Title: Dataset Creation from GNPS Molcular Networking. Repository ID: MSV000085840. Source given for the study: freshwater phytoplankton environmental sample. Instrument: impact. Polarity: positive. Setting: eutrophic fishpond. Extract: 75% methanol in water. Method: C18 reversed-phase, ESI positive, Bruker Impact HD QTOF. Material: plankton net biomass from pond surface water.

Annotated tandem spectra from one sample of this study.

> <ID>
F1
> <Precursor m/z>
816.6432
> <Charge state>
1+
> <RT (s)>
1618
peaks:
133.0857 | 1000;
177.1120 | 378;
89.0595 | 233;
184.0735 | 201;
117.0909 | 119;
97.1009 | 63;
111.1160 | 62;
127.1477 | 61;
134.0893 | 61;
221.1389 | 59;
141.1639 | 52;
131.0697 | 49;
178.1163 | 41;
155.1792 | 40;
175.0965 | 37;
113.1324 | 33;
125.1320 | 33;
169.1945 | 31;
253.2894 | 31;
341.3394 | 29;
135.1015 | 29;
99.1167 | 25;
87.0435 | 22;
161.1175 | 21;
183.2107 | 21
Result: C42H90NO13+; most likely C42H86O13 as [M+NH4]+. No structure assigned. Likely class: Organooxygen compounds. Estimated probability 0.91.
Structure candidates for C42H86O13 [M+NH4]+, most likely first: CCCCCCCCCCCCCCCCCCOCCOCCOCCOCCOCCOCCOCCOCCOCCOCCOCCOCCO: 0.30; not listed: 0.70
Peak assignments: 89.0595: C4H9O2+; 97.1009: C7H13+; 111.1160: C8H15+; 117.0909: C6H13O2+; 127.1477: C9H19+; 131.0697: C6H11O3+; 133.0857: C6H13O3+; 141.1639: C10H21+; 177.1120: C8H17O4+; 184.0735: C9H12O4+•; 221.1389: C10H21O5+

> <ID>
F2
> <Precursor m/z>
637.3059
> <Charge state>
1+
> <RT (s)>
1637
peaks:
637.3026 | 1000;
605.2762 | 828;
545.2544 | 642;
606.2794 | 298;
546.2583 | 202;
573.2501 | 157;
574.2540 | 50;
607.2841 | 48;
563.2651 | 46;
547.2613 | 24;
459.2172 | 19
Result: C37H41N4O6+; most likely C37H40N4O6 as [M+H]+. No structure assigned. Likely class: Tetrapyrroles and derivatives. Estimated probability 0.99.
Structure candidates for C37H40N4O6 [M+H]+, most likely first: C=Cc1c(C)c2cc3[nH]c(cc4nc(c(CC(=O)OC)c5nc(cc1[nH]2)C(C)=C5C(=O)OC)C(CCC(=O)OC)C4C)c(C)c3C=C: 0.33; C=Cc1cc2cc3[nH]c(cc4nc(cc5nc(cc1[nH]2)C(C)=C5CCC(=O)OC)C(CCC(=O)OC)=C4C)c(C)c3CCC(=O)OC: 0.03; not listed: 0.64
Peak assignments: 545.2544: C34H33N4O3+; 563.2651: C34H35N4O4+; 573.2501: C35H33N4O4+; 605.2762: C36H37N4O5+; 637.3026: C37H41N4O6+ (precursor)

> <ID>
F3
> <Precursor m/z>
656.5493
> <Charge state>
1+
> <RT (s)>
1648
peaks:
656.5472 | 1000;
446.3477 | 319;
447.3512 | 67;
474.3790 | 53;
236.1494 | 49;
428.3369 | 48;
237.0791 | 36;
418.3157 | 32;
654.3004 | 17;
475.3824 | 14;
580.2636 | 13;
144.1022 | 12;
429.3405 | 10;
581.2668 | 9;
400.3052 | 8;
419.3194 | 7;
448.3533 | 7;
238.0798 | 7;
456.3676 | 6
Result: [M+H]+ of DGTS 28:0, C38H73NO7 (rule-based lipid annotation).
Peak assignments: 236.1494: C10H22NO5+; 418.3157: C22H44NO6+; 428.3369: C24H46NO5+; 446.3477: C24H48NO6+; 474.3790: C26H52NO6+; 656.5472: C38H74NO7+ (precursor)

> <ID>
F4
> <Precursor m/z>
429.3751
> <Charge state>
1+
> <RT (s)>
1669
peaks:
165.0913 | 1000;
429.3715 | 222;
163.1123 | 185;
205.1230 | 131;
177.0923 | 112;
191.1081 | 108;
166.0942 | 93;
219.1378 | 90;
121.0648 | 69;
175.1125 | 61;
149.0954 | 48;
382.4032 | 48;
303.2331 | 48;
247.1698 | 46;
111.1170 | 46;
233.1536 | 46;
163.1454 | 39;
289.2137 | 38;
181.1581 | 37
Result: Ion formula C29H49O2+; adduct and structure open. Likely class: Prenol lipids. Estimated probability 0.98.
Structure candidates for C29H48O2 [M+H]+, most likely first: Cc1c(C)c2c(c(C)c1O)CCC(C)(C=CCC(C)CCCC(C)CCCC(C)C)O2: 0.26; not listed: 0.74
Peak assignments: 111.1170: C8H15+; 121.0648: C8H9O+; 149.0954: C10H13O+; 163.1123: C11H15O+; 165.0913: C10H13O2+; 175.1125: C12H15O+; 205.1230: C13H17O2+; 219.1378: C14H19O2+; 233.1536: C15H21O2+; 247.1698: C16H23O2+; 303.2331: C20H31O2+; 429.3715: C29H49O2+ (precursor)

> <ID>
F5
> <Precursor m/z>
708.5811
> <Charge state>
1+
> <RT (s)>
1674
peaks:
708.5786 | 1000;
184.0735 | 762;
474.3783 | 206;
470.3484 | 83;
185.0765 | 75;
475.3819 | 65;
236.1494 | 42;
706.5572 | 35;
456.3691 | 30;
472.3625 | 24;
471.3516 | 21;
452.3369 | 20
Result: DGTS or DGTA betaine lipid; DGTS 32:2; C42H77NO7; [M+H]+.
Peak assignments: 236.1494: C10H22NO5+; 470.3484: C26H48NO6+; 474.3783: C26H52NO6+; 708.5786: C42H78NO7+ (precursor)

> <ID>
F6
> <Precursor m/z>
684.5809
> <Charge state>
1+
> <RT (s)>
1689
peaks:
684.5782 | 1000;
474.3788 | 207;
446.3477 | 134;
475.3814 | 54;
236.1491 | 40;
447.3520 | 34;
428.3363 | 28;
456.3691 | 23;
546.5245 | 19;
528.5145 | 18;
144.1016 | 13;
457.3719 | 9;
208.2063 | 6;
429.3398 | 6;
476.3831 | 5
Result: Level 3: DGTS 30:0 | C40H77NO7 | [M+H]+.
Peak assignments: 144.1016: C7H14NO2+; 236.1491: C10H22NO5+; 428.3363: C24H46NO5+; 446.3477: C24H48NO6+; 456.3691: C26H50NO5+; 474.3788: C26H52NO6+; 546.5245: C36H68NO2+; 684.5782: C40H78NO7+ (precursor)

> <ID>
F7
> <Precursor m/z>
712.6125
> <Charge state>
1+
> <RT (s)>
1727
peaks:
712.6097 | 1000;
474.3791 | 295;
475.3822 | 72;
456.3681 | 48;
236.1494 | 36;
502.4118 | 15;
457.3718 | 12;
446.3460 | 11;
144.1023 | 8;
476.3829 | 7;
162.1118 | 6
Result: [M+H]+ of DGTS 32:0, C42H81NO7 (rule-based lipid annotation).
Peak assignments: 236.1494: C10H22NO5+; 456.3681: C26H50NO5+; 474.3791: C26H52NO6+; 502.4118: C28H56NO6+; 712.6097: C42H82NO7+ (precursor)

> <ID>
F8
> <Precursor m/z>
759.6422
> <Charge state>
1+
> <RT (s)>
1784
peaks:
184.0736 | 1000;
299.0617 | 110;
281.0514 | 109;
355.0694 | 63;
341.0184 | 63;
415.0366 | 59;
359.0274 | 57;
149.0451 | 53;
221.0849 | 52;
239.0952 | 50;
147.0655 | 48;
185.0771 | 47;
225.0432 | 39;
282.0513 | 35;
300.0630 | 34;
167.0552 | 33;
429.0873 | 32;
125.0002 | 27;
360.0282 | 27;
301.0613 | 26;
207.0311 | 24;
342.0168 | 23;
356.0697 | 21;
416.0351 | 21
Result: [M+H]+ of SM 38:1;O2, C43H87N2O6P (rule-based lipid annotation).
Peak assignments: 184.0736: C5H15NO4P+

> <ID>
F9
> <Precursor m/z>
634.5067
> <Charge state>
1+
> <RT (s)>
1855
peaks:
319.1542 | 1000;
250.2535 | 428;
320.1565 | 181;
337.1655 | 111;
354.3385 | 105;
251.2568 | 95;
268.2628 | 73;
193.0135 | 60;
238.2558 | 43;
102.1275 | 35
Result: Ion formula C38H68NO6+; adduct and structure open. Likely class: Benzene and substituted derivatives. Estimated probability 0.93.
Peak assignments: 193.0135: C9H5O5+; 250.2535: C17H32N+; 268.2628: C17H34NO+; 319.1542: C18H23O5+; 337.1655: C18H25O6+; 354.3385: C22H44NO2+
